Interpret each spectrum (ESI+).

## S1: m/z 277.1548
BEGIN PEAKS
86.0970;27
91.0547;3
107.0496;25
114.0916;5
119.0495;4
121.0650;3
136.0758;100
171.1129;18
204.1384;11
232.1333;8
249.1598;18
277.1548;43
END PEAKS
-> Marker ions: 136.0758 tyrosine immonium, 86.0970 leucine/isoleucine immonium. [M+H]+, C15H20N2O3, C(c1ccc(O)cc1)C1NC(=O)C(CC(C)C)NC1=O, Cyclo(Tyr-Leu) [level 2] Isomers are not excluded. tR 3.1 min.

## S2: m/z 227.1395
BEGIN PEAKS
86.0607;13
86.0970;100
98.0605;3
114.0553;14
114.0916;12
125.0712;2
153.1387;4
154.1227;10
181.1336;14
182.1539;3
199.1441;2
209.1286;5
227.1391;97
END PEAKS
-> C11H19N2O3+; most likely C11H18N2O3 as [M+H]+. No structure assigned. tR 3.1 min.
Chance of each structure for C11H18N2O3 [M+H]+: cyclo(L-Leu-L-4-Hyp), CC(C)CC1NC(=O)C2CC(O)CN2C1=O, p=15%; CC(C)CC1NC(=O)C2C(O)CCN2C1=O, p=11%; CCC(C)C1NC(=O)C2CC(O)CN2C1=O, p=6%; CCC(C)C1NC(=O)C2C(O)CCN2C1=O, p=4%; CC(C)CC1N=C(O)C2CCC(O)N2C1=O, p=3%; none of these, p=61%

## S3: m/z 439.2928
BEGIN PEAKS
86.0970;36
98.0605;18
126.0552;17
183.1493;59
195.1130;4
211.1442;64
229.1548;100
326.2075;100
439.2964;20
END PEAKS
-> Main product ions: 326.2075 C16H28N3O4+, 229.1548 C11H21N2O3+. C22H39N4O5+; most likely C22H38N4O5 as [M+H]+. No structure assigned. tR 3.1 min.
Chance of each structure for C22H38N4O5 [M+H]+: CC(C)CC(N)C(=O)N1CCCC1C(=O)N1CCCC1C(=O)NC(CC(C)C)C(=O)O, p=9%; CCC(C)C(N)C(=O)N1CCCC1C(=O)N1CCCC1C(=O)NC(CC(C)C)C(=O)O (in silico), p=7%; CCC(C)C(NC(=O)C1CCCN1C(=O)C1CCCN1C(=O)C(N)CC(C)C)C(=O)O (in silico), p=4%; CCC(C)C(N)C(=O)N1CCCC1C(=O)N1CCCC1C(=O)NC(C(=O)O)C(C)CC (in silico), p=4%; none of these, p=76%

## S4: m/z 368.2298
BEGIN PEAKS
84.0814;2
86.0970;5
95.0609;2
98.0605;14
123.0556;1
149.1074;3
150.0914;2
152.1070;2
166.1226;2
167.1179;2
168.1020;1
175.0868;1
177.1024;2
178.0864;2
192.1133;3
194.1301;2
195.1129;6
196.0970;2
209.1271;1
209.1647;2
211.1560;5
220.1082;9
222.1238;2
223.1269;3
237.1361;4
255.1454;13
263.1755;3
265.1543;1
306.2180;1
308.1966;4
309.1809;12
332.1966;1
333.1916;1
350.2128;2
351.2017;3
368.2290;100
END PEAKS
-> Formula only (level 4): C17H29N5O4, [M+H]+. tR 3.1 min.

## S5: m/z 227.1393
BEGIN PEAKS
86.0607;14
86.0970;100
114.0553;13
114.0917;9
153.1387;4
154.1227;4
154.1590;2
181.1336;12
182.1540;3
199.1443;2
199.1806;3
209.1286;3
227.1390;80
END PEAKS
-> Main product ions: 86.0970 C5H12N+, 86.0607 C4H8NO+. C11H19N2O3+; most likely C11H18N2O3 as [M+H]+. No structure assigned. Likely class: Carboxylic acids and derivatives. tR 3.2 min.
Chance of each structure for C11H18N2O3 [M+H]+: cyclo(L-Leu-L-4-Hyp), CC(C)CC1NC(=O)C2CC(O)CN2C1=O, p=15%; CC(C)CC1NC(=O)C2C(O)CCN2C1=O, p=11%; CCC(C)C1NC(=O)C2CC(O)CN2C1=O, p=6%; CCC(C)C1NC(=O)C2C(O)CCN2C1=O, p=4%; CC(C)CC1N=C(O)C2CCC(O)N2C1=O, p=3%; none of these, p=61%

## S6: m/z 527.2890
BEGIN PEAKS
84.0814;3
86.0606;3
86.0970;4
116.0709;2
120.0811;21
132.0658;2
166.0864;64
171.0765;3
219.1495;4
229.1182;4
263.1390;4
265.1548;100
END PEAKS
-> Unknown. tR 3.1 min.

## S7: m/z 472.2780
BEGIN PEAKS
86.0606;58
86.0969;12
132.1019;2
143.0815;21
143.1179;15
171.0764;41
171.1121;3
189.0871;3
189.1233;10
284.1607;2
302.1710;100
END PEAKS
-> Fragment formulas: 302.1710 C13H24N3O5+, 171.0764 C7H11N2O3+, 86.0606 C4H8NO+. C21H38N5O7+; most likely C21H37N5O7 as [M+H]+. No structure assigned. Likely class: Carboxylic acids and derivatives. tR 3.0 min.

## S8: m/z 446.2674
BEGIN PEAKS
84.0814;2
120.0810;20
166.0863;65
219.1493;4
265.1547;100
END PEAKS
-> No annotation. tR 3.1 min.

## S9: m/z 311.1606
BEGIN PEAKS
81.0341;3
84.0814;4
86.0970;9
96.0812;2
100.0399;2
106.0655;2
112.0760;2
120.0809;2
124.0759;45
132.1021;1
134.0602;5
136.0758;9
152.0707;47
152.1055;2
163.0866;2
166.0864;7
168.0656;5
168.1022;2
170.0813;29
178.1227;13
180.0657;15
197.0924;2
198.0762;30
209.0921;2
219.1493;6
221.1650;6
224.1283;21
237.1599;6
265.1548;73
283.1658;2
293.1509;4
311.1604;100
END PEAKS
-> Ion formula C15H23N2O5+; adduct and structure open. tR 3.4 min.

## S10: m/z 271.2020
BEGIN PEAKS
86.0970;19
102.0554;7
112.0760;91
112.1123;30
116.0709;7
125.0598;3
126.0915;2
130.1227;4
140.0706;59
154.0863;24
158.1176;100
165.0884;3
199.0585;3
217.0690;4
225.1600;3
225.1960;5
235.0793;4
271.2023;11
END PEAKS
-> C14H27N2O3+; most likely C14H26N2O3 as [M+H]+. No structure assigned. tR 3.4 min.
Chance of each structure for C14H26N2O3 [M+H]+: CC(C)CC(NC(C)C(=O)NC1CCCC1)C(=O)O, p=43%; CC(C)CC(NC(C)C(=O)N1CCCCC1)C(=O)O, p=7%; none of these, p=50%

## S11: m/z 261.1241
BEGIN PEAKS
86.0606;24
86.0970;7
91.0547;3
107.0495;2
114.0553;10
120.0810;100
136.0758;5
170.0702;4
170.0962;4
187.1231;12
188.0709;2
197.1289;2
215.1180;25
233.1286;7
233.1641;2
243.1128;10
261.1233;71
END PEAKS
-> Level 3: C14H16N2O3 | [M+H]+ | cyclo(-L-Phe-D-6-Hyp) or isomer | c1cccc(CC2NC(=O)C3(O)CCCN3C2=O)c1 The spectrum does not separate it from cyclo(Phe-4-Hyp) (O=C1NC(Cc2ccccc2)C(=O)N2CC(O)CC12). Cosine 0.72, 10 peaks. tR 3.3 min.

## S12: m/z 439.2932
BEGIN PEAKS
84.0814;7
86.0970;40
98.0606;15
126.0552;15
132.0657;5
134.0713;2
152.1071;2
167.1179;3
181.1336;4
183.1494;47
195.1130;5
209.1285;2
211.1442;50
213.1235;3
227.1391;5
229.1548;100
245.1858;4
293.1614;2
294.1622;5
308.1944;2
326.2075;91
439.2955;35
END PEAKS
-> C22H39N4O5+; most likely C22H38N4O5 as [M+H]+. No structure assigned. tR 3.3 min.
Chance of each structure for C22H38N4O5 [M+H]+: CC(C)CC(N)C(=O)N1CCCC1C(=O)N1CCCC1C(=O)NC(CC(C)C)C(=O)O, p=12%; CCC(C)C(NC(=O)C1CCCN1C(=O)C1CCCN1C(=O)C(N)CC(C)C)C(=O)O (in silico), p=7%; CCC(C)C(N)C(=O)N1CCCC1C(=O)N1CCCC1C(=O)NC(C(=O)O)C(C)CC (in silico), p=4%; none of these, p=77%

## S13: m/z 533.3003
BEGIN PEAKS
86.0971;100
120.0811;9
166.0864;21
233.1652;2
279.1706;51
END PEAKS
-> Ion formula C27H41N4O7+; adduct and structure open. tR 3.5 min.

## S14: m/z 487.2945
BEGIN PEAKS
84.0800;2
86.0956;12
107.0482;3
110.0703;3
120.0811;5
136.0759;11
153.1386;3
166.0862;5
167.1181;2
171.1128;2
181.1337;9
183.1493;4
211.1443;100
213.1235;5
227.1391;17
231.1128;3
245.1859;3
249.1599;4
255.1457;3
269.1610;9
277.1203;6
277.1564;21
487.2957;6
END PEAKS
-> No confident match or formula. tR 3.4 min.

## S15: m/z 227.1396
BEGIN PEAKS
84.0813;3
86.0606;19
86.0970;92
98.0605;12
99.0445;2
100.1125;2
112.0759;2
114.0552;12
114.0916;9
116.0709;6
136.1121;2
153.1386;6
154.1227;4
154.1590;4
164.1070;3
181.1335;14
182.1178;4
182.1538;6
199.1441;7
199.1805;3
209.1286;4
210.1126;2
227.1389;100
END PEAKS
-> Peaks explained: 181.1335 C10H17N2O+, 114.0552 C5H8NO2+, 86.0970 C5H12N+, 86.0606 C4H8NO+. Ion formula C11H19N2O3+; adduct and structure open. tR 3.4 min.

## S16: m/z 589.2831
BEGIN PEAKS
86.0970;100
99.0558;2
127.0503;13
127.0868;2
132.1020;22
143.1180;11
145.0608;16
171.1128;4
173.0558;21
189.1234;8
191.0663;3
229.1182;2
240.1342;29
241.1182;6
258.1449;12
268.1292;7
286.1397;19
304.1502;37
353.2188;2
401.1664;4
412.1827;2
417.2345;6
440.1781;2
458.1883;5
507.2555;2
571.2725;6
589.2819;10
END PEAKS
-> C24H41N6O11+; most likely C24H40N6O11 as [M+H]+. No structure assigned. tR 3.4 min.

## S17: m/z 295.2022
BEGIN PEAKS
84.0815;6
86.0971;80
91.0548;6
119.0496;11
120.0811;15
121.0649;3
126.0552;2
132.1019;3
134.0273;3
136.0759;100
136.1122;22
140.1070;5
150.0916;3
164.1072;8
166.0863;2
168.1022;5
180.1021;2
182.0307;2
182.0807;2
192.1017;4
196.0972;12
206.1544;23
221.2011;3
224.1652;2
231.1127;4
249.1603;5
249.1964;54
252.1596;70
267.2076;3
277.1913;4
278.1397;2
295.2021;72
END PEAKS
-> Ion formula C16H27N2O3+; adduct and structure open. tR 3.4 min.

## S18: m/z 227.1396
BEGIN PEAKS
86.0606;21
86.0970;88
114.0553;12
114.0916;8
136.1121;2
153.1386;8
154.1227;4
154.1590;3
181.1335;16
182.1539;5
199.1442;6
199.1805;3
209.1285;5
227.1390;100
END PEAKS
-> Peaks explained: 86.0970 C5H12N+, 86.0606 C4H8NO+. C11H19N2O3+; most likely C11H18N2O3 as [M+H]+. No structure assigned. Likely class: Carboxylic acids and derivatives. tR 3.0 min.
Chance of each structure for C11H18N2O3 [M+H]+: CC(C)CC1NC(=O)C2C(O)CCN2C1=O, p=27%; cyclo(L-Leu-L-4-Hyp), CC(C)CC1NC(=O)C2CC(O)CN2C1=O, p=12%; cyclo(2-Hydroxy-Pro-Leu), CC(C)CC1NC(=O)C2(O)CCCN2C1=O, p=9%; CCC(C)C1NC(=O)C2C(O)CCN2C1=O, p=6%; CC(C)CC1N=C(O)C2CCC(O)N2C1=O, p=6%; none of these, p=40%

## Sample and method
Species: Alteromonas
MS platform: Q Exactive
Preparation in this study: Culture extracts, PPL solid-phase extraction, with or without acidification to pH 2; Q Exactive DDA-MS/MS, native ESI with or without post-column iron addition.
Genotype: wild type
Extract: PPL SPE, not acidified
Medium: iron-supplemented medium
Dataset: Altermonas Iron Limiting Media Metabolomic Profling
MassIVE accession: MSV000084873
